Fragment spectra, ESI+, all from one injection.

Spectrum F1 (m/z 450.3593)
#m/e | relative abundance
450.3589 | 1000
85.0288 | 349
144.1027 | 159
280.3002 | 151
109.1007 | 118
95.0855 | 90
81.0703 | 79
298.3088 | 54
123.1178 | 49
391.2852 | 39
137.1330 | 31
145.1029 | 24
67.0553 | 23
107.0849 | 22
acylcarnitine; CAR 20:3; C27H47NO4; [M+H]+. The chain is known only by its carbons and double bonds. Elutes at 7.4 min.
Peaks: 450.3589 precursor | 391.2852 C24H39O4+ (loss of C3H9N) | 298.3088 C19H40NO+ | 280.3002 C19H38N+ | 144.1027 C7H14NO2+ | 137.1330 C10H17+ | 123.1178 C9H15+ | 109.1007 C8H13+ | 107.0849 C8H11+ | 95.0855 C7H11+ | 85.0288 C4H5O2+ | 81.0703 C6H9+ | 67.0553 C5H7+

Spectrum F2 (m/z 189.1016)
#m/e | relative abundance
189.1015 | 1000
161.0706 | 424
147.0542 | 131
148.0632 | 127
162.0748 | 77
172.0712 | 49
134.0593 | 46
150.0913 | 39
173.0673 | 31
Ion formula probably C11H13N2O+. Elutes at 3.5 min.
Peaks: 189.1015 precursor | 161.0706 C9H9N2O+ (loss of C2H4) | 150.0913 C9H12NO+ (loss of C2HN) | 147.0542 C8H7N2O+ (loss of C3H6) | 134.0593 C8H8NO+ (loss of C3H5N)

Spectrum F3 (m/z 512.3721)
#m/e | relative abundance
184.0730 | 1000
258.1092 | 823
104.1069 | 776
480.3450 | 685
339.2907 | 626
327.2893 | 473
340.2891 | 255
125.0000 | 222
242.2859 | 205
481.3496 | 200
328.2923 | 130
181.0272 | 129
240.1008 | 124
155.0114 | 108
Ion C25H55NO7P+, likely [M+H]+ of C25H54NO7P; structure open. Likely class: Glycerophospholipids. Elutes at 7.2 min.
Peaks: 480.3450 C24H51NO6P+ (loss of CH4O) | 327.2893 C20H39O3+ | 258.1092 C8H21NO6P+ | 242.2859 C16H36N+ | 125.0000 C2H6O4P+ | 104.1069 C5H14NO+
Chance of each structure for C25H54NO7P [M+H]+: 1-O-(2-methoxyhexadecyl)-glycerol-3-phosphocholine, CCCCCCCCCCCCCCC(COCC(O)COP(=O)([O-])OCC[N+](C)(C)C)OC: 0.23 | CCCCCCCCCCCCCCCC(OC)OCC(O)COP(=O)([O-])OCC[N+](C)(C)C (in silico): 0.13 | not listed: 0.64

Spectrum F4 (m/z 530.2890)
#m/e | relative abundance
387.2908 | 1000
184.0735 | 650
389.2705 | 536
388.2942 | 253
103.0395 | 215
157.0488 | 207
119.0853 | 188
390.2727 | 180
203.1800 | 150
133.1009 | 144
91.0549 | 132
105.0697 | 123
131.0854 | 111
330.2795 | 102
Composition C26H45NO8P+; not identified further. Likely class: Glycerophospholipids. Elutes at 7.0 min.
Peaks: 389.2705 C24H37O4+ | 387.2908 C25H39O3+ | 330.2795 C22H36NO+ | 203.1800 C15H23+ | 157.0488 C7H9O4+ | 133.1009 C10H13+ | 131.0854 C10H11+ | 119.0853 C9H11+ | 105.0697 C8H9+ | 103.0395 C4H7O3+ | 91.0549 C7H7+

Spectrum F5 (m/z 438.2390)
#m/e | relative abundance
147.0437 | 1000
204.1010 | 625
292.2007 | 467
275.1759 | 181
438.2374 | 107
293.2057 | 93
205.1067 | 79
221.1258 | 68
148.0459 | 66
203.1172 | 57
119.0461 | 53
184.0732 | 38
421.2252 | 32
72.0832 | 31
[M+H]+, C25H31N3O4, O=C(C=Cc1ccc(O)cc1)NCCCCNCCCNC(=O)C=Cc1ccc(O)cc1, Dicoumaroyl Spermidine [level 2]. Class: Benzenoids / Benzene and substituted derivatives. Elutes at 3.7 min.
Peaks: 438.2374 precursor | 292.2007 C16H26N3O2+ | 275.1759 C16H23N2O2+ | 204.1010 C12H14NO2+ from *CCCNC(=O)C=Cc1ccc(O)cc1 | 203.1172 C12H15N2O+ | 147.0437 C9H7O2+ coumaroyl acylium | 119.0461 C3H7N2O3+

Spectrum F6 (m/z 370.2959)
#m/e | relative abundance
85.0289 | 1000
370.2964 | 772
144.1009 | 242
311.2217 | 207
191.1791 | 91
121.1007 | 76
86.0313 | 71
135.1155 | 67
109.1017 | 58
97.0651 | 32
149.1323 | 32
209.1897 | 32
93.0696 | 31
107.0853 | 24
Level 3: CAR 14:1 | C21H39NO4 | [M+H]+. Elutes at 6.4 min.
Peaks: 370.2964 precursor | 311.2217 C18H31O4+ (loss of C3H9N) | 191.1791 C14H23+ | 144.1009 C7H14NO2+ | 135.1155 C10H15+ | 121.1007 C9H13+ | 109.1017 C8H13+ | 85.0289 C4H5O2+

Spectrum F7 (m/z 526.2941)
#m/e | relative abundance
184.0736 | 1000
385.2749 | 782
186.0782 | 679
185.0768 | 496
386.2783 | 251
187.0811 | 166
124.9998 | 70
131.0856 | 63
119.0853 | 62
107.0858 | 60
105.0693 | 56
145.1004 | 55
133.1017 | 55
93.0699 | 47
Composition C27H45NO7P+; not identified further. Likely class: Glycerophospholipids. Elutes at 6.7 min.
Peaks: 385.2749 C25H37O3+ | 145.1004 C11H13+ | 133.1017 C10H13+ | 131.0856 C10H11+ | 124.9998 C2H6O4P+ | 119.0853 C9H11+ | 107.0858 C8H11+ | 105.0693 C8H9+ | 93.0699 C7H9+

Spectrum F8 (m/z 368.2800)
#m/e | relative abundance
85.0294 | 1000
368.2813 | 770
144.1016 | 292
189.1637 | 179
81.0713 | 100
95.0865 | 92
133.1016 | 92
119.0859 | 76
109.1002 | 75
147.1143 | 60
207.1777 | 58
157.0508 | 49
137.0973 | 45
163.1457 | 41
Fragments are those of a acylcarnitine. Mass fits CAR 14:2, C21H37NO4, as [M+H]+. Elutes at 6.1 min.
Peaks: 368.2813 precursor | 189.1637 C14H21+ | 144.1016 C7H14NO2+ | 137.0973 C9H13O+ | 133.1016 C10H13+ | 119.0859 C9H11+ | 109.1002 C8H13+ | 95.0865 C7H11+ | 85.0294 C4H5O2+

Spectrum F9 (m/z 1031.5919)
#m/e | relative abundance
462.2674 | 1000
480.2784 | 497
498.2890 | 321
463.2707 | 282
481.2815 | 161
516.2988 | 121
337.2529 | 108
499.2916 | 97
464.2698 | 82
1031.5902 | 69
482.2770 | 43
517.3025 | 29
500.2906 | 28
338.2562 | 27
Composition C52H91N2O14S2+; not identified further. Likely class: Steroids and steroid derivatives. Elutes at 4.9 min.

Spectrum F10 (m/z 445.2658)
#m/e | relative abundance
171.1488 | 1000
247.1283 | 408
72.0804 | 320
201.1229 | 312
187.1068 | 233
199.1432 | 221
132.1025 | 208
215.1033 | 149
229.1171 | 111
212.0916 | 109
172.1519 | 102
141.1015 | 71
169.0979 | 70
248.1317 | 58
Ion C20H37N4O7+, likely [M+H]+ of C20H36N4O7; structure open. Elutes at 3.5 min.
Peaks: 247.1283 C10H19N2O5+ | 229.1171 C10H17N2O4+ | 215.1033 C9H15N2O4+ | 212.0916 C10H14NO4+ | 201.1229 C9H17N2O3+ | 199.1432 C10H19N2O2+ | 187.1068 C8H15N2O3+ | 171.1488 C9H19N2O+ | 169.0979 C8H13N2O2+ | 141.1015 C7H13N2O+ | 132.1025 C6H14NO2+ | 72.0804 C4H10N+
Chance of each structure for C20H36N4O7 [M+H]+: CC(C)CC(NC(=O)C(CC(=O)O)NC(=O)C(NC(=O)C(N)C(C)C)C(C)C)C(=O)O (in silico): 0.16 | CCC(C)C(NC(=O)C(CC(=O)O)NC(=O)C(NC(=O)C(N)C(C)C)C(C)C)C(=O)O (in silico): 0.05 | not listed: 0.79

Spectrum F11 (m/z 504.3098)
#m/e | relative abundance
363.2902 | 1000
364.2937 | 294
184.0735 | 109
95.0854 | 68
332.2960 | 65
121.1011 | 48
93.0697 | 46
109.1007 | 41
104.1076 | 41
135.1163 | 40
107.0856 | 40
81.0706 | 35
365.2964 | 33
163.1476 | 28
Composition C25H47NO7P+; not identified further. Likely class: Glycerophospholipids. Elutes at 6.9 min.
Peaks: 363.2902 C23H39O3+ | 332.2960 C22H38NO+ | 135.1163 C10H15+ | 121.1011 C9H13+ | 109.1007 C8H13+ | 104.1076 C5H14NO+ | 95.0854 C7H11+ | 93.0697 C7H9+

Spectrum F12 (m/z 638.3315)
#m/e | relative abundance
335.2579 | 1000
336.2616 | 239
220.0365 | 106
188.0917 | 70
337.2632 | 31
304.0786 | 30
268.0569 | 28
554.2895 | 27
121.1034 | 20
Composition C29H53NO12P+; not identified further. Likely class: Glycerophospholipids. Elutes at 6.2 min.
Peaks: 335.2579 C21H35O3+ | 220.0365 C7H11NO5P+ | 188.0917 C8H14NO4+

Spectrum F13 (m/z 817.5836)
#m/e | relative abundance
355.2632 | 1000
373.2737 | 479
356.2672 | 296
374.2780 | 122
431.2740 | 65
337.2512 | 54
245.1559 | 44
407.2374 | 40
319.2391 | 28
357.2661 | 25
Composition C48H81O10+; not identified further. Likely class: Steroids and steroid derivatives. Elutes at 5.8 min.
Peaks: 431.2740 C33H35+ | 373.2737 C24H37O3+ | 355.2632 C24H35O2+ | 337.2512 C24H33O+
Chance of each structure for C24H40O5 [2M+H]+: cholic acid, CC(CCC(=O)O)C1CCC2C3C(O)CC4CC(O)CCC4(C)C3CC(O)C12C: 0.30 | not listed: 0.70

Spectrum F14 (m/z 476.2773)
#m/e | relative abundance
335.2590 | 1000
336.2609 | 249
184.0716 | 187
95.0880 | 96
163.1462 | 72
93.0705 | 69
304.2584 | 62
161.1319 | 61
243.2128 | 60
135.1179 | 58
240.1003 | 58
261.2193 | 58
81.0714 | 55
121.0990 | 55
Composition C23H43NO7P+; not identified further. Likely class: Glycerophospholipids. Elutes at 5.8 min.
Peaks: 335.2590 C21H35O3+ | 261.2193 C18H29O+ | 161.1319 C12H17+ | 135.1179 C10H15+ | 93.0705 C7H9+

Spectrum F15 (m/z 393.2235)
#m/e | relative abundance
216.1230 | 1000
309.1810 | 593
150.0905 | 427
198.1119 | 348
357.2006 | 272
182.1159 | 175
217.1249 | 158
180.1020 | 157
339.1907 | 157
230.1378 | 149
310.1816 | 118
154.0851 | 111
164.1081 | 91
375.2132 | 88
Ion C17H33N2O8+, likely [M+H]+ of C17H32N2O8; structure open. Likely class: Carboxylic acids and derivatives. Elutes at 1.4 min.
Peaks: 375.2132 C17H31N2O7+ (loss of H2O) | 357.2006 C17H29N2O6+ (loss of 2 H2O) | 339.1907 C17H27N2O5+ (loss of 3 H2O) | 309.1810 C16H25N2O4+ (loss of CH8O4) | 230.1378 C11H20NO4+ | 216.1230 C10H18NO4+ | 198.1119 C10H16NO3+ | 182.1159 C10H16NO2+ | 180.1020 C10H14NO2+ | 164.1081 C10H14NO+ | 154.0851 C8H12NO2+ | 150.0905 C9H12NO+

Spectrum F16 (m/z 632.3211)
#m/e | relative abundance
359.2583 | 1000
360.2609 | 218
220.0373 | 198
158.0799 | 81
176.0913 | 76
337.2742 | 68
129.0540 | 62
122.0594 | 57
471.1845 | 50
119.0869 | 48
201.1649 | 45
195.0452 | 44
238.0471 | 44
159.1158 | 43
Not annotated. Elutes at 6.4 min.

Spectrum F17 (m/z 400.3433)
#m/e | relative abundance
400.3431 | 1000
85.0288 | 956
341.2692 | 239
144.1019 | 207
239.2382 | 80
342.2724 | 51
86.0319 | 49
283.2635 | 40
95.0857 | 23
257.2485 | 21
Composition C23H46NO4+; not identified further. Likely class: Fatty Acyls. Elutes at 7.4 min.
Peaks: 400.3431 precursor | 341.2692 C20H37O4+ (loss of C3H9N) | 283.2635 C18H35O2+ | 239.2382 C16H31O+ | 144.1019 C7H14NO2+ | 85.0288 C4H5O2+

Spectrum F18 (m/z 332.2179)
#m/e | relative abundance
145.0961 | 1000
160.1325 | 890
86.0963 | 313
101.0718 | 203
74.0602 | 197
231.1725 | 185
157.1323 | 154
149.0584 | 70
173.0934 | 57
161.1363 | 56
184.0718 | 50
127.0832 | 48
Ion C15H30N3O5+, likely [M+H]+ of C15H29N3O5; structure open. Likely class: Polypeptides. Elutes at 3.8 min.
Peaks: 160.1325 C8H18NO2+ | 157.1323 C8H17N2O+ | 145.0961 C6H13N2O2+ | 101.0718 C4H9N2O+ | 86.0963 C5H12N+ | 74.0602 C3H8NO+
Chance of each structure for C15H29N3O5 [M+H]+: CCOC(=O)C(CC(C)C)NC(=O)C(C)NC(=O)C(N)C(C)O (in silico): 0.13 | not listed: 0.87

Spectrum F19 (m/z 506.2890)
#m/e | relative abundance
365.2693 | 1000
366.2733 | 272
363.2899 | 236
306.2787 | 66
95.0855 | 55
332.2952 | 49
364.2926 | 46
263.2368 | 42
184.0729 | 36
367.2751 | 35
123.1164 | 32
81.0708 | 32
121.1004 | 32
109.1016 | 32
Composition C24H45NO8P+; not identified further. Likely class: Glycerophospholipids. Elutes at 7.0 min.
Peaks: 365.2693 C22H37O4+ | 363.2899 C23H39O3+ | 332.2952 C22H38NO+ | 306.2787 C20H36NO+ | 263.2368 C18H31O+ | 95.0855 C7H11+

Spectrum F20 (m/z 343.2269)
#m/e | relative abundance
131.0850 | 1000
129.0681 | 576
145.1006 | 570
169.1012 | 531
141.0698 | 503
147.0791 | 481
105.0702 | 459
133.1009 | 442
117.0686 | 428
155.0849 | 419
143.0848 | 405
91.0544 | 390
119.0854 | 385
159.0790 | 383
Composition C22H31O3+; not identified further. Elutes at 5.7 min.
Peaks: 169.1012 C13H13+ | 159.0790 C11H11O+ | 155.0849 C12H11+ | 147.0791 C10H11O+ | 145.1006 C11H13+ | 143.0848 C11H11+ | 141.0698 C11H9+ | 133.1009 C10H13+ | 131.0850 C10H11+ | 119.0854 C9H11+ | 117.0686 C9H9+ | 105.0702 C8H9+ | 91.0544 C7H7+

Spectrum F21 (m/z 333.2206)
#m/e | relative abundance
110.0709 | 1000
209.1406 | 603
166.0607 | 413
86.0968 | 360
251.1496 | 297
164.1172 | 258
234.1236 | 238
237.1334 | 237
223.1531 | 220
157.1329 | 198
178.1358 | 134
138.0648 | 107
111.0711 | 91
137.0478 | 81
Unknown. Elutes at 4.0 min.

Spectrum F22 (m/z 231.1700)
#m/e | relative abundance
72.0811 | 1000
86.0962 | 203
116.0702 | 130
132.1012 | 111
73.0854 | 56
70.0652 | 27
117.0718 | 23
Composition C11H23N2O3+; not identified further. Likely class: Carboxylic acids and derivatives. Elutes at 1.2 min.
Peaks: 132.1012 C6H14NO2+ (loss of C5H9NO) | 116.0702 C5H10NO2+ | 86.0962 C5H12N+ | 72.0811 C4H10N+

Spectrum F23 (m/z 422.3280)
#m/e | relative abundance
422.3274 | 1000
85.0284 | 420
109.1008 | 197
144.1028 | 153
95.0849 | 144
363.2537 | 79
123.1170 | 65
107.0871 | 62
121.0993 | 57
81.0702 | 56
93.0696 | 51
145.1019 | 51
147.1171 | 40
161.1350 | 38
Fragments are those of a acylcarnitine. Mass fits CAR 18:3, C25H43NO4, as [M+H]+. Elutes at 6.9 min.
Peaks: 422.3274 precursor | 363.2537 C22H35O4+ (loss of C3H9N) | 147.1171 C11H15+ | 145.1019 C11H13+ | 144.1028 C7H14NO2+ | 123.1170 C9H15+ | 109.1008 C8H13+ | 95.0849 C7H11+ | 93.0696 C7H9+ | 85.0284 C4H5O2+ | 81.0702 C6H9+

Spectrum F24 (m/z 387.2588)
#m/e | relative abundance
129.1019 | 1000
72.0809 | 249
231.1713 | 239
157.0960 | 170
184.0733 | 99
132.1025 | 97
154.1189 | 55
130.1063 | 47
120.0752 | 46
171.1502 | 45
Ion C18H35N4O5+, likely [M+H]+ of C18H34N4O5; structure open. Likely class: Polypeptides. Elutes at 3.6 min.
Peaks: 231.1713 C11H23N2O3+ | 171.1502 C9H19N2O+ | 157.0960 C7H13N2O2+ | 132.1025 C6H14NO2+ | 129.1019 C6H13N2O+ | 120.0752 C3H10N3O2+ | 72.0809 C4H10N+
Chance of each structure for C18H34N4O5 [M+H]+: CC(C)CC(NC(=O)C(NC(=O)C(NC(=O)CN)C(C)C)C(C)C)C(=O)O (in silico): 0.09 | CCC(C)C(NC(=O)C(NC(=O)C(NC(=O)CN)C(C)C)C(C)C)C(=O)O (in silico): 0.06 | not listed: 0.85

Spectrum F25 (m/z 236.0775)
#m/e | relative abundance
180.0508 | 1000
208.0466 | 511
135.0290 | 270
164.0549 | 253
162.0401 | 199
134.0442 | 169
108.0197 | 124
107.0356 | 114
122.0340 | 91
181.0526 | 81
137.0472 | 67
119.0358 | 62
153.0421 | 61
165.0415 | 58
Ion C9H10N5O3+, likely [M+H]+ of C9H9N5O3; structure open. Likely class: Pteridines and derivatives. Elutes at 2.3 min.
Peaks: 208.0466 C7H6N5O3+ (loss of C2H4) | 180.0508 C6H6N5O2+ (loss of C3H4O) | 165.0415 C6H5N4O2+ (loss of C3H5NO) | 162.0401 C6H4N5O+ (loss of C3H6O2) | 135.0290 C5H3N4O+ | 122.0340 C5H4N3O+ | 119.0358 C5H3N4+ | 108.0197 C4H2N3O+ | 107.0356 C4H3N4+
Chance of each structure for C9H9N5O3 [M+H]+: CCOC(=O)c1cnc2[nH]c(N)nc(=O)c2n1 (in silico): 0.17 | ethyl 2-amino-4-oxo-3H-pteridine-7-carboxylate, CCOC(=O)c1cnc2c(=O)[nH]c(N)nc2n1 (in silico): 0.05 | not listed: 0.78

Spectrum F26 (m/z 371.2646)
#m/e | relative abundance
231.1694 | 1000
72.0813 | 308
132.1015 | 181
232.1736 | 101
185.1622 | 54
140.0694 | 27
No confident match or formula. Elutes at 1.3 min.

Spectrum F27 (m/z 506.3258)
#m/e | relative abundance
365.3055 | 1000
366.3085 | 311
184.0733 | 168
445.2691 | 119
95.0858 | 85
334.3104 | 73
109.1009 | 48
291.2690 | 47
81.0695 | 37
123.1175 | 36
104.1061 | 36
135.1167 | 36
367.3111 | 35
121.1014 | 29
Composition C25H49NO7P+; not identified further. Likely class: Glycerophospholipids. Elutes at 7.2 min.
Peaks: 445.2691 C23H42O6P+ (loss of C2H7NO) | 365.3055 C23H41O3+ | 334.3104 C22H40NO+ | 291.2690 C20H35O+ | 109.1009 C8H13+ | 95.0858 C7H11+

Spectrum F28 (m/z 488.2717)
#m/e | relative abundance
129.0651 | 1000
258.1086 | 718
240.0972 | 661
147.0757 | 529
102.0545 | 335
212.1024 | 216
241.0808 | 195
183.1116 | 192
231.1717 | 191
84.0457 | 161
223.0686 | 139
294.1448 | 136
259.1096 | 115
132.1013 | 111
Ion C21H38N5O8+, likely [M+H]+ of C21H37N5O8; structure open. Elutes at 3.1 min.
Peaks: 294.1448 C14H20N3O4+ | 258.1086 C10H16N3O5+ | 241.0808 C10H13N2O5+ | 240.0972 C10H14N3O4+ | 231.1717 C11H23N2O3+ | 212.1024 C9H14N3O3+ | 183.1116 C9H15N2O2+ | 147.0757 C5H11N2O3+ | 132.1013 C6H14NO2+ | 129.0651 C5H9N2O2+ | 102.0545 C4H8NO2+
Chance of each structure for C21H37N5O8 [M+H]+: CC(C)CC(NC(=O)C(NC(=O)C(CCC(N)=O)NC(=O)C(N)CCC(=O)O)C(C)C)C(=O)O (in silico): 0.13 | CCC(C)C(NC(=O)C(NC(=O)C(CCC(N)=O)NC(=O)C(N)CCC(=O)O)C(C)C)C(=O)O (in silico): 0.04 | not listed: 0.83

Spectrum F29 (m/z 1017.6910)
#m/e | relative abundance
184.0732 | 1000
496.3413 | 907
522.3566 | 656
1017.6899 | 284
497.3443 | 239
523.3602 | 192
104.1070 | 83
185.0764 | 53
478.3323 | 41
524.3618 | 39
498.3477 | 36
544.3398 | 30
Unassigned. Elutes at 7.1 min.

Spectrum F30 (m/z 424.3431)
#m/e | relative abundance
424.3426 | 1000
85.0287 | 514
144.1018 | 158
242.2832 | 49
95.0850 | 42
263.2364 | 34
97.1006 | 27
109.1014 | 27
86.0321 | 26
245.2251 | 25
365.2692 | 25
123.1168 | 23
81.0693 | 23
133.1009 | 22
acylcarnitine; CAR 18:2; C25H45NO4; [M+H]+. Elutes at 7.1 min.
Peaks: 424.3426 precursor | 365.2692 C22H37O4+ (loss of C3H9N) | 263.2364 C18H31O+ | 245.2251 C18H29+ | 242.2832 C16H36N+ | 144.1018 C7H14NO2+ | 133.1009 C10H13+ | 123.1168 C9H15+ | 109.1014 C8H13+ | 97.1006 C7H13+ | 95.0850 C7H11+ | 85.0287 C4H5O2+ | 81.0693 C6H9+

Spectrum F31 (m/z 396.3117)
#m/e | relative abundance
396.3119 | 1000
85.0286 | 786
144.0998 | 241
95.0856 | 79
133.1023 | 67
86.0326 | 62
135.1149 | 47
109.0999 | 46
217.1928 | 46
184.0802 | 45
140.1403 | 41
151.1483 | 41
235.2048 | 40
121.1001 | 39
Ion C23H42NO4+, likely [M]+ of C23H42NO4; structure open. Likely class: Fatty Acyls. Elutes at 6.6 min.
Peaks: 396.3119 precursor | 235.2048 C16H27O+ | 151.1483 C11H19+ | 133.1023 C10H13+ | 121.1001 C9H13+ | 109.0999 C8H13+ | 95.0856 C7H11+ | 85.0286 C4H5O2+

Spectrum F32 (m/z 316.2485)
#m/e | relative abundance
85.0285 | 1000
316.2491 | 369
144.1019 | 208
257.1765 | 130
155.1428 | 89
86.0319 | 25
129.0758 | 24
CAR 10:0, C17H33NO4, [M+H]+ (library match). The spectrum gives chain length, not branching or attachment site. (acylcarnitine). Elutes at 5.4 min.
Peaks: 316.2491 precursor | 257.1765 C14H25O4+ (loss of C3H9N) | 155.1428 C10H19O+ | 144.1019 C7H14NO2+ | 85.0285 C4H5O2+

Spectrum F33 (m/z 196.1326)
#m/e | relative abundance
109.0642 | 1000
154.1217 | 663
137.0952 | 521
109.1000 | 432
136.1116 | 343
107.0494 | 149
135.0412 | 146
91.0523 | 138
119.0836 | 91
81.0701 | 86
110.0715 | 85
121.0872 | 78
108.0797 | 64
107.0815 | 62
Composition C11H18NO2+; not identified further. Elutes at 3.6 min.
Peaks: 154.1217 C9H16NO+ (loss of C2H2O) | 137.0952 C9H13O+ (loss of C2H5NO) | 136.1116 C9H14N+ (loss of C2H4O2) | 109.1000 C8H13+ (loss of C3H5NO2) | 109.0642 C7H9O+ (loss of C4H9NO) | 108.0797 C7H10N+ (loss of C4H8O2) | 107.0494 C7H7O+ (loss of C4H11NO) | 81.0701 C6H9+

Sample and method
Source given for the study: food metagenome
Instrument: maXis
Material: small trout 14
Dataset: GFOP - subsets - Qemistree
